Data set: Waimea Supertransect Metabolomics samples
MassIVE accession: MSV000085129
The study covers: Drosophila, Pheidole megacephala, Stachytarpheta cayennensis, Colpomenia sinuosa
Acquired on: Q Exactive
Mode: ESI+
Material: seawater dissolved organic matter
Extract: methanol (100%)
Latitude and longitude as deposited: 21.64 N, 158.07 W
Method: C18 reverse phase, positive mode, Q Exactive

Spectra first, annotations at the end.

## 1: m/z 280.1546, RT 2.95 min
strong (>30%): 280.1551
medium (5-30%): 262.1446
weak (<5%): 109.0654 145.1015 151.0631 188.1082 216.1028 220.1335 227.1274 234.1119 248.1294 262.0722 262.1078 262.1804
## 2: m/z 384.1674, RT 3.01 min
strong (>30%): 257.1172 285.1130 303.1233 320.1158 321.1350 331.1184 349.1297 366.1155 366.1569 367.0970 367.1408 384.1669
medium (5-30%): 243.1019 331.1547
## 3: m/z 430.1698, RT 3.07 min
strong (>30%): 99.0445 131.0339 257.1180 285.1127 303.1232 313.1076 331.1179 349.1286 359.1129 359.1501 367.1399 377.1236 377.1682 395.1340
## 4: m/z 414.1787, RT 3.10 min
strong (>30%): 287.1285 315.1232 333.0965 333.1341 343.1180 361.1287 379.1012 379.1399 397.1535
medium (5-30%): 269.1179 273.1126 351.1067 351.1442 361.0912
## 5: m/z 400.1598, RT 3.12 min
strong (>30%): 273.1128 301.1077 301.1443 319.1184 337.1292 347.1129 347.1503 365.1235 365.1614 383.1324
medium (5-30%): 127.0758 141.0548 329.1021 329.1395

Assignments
1 (280.1546): Main product ions: 262.1446 C15H20NO3+, 248.1294 C14H18NO3+, 220.1335 C13H18NO2+, 216.1028 C13H14NO2+. Composition C15H22NO4+; not identified further. Confidence 0.98.
2 (384.1674): Composition C18H26NO8+; not identified further.
3 (430.1698): Composition C19H28NO10+; not identified further.
4 (414.1787): Assigned ions: 379.1399 C19H23O8+, 361.1287 C19H21O7+. Ion C19H28NO9+, likely [M+NH4]+ of C19H24O9; structure open. Confidence 0.98.
5 (400.1598): Ion C18H26NO9+, likely [M+NH4]+ of C18H22O9; structure open.
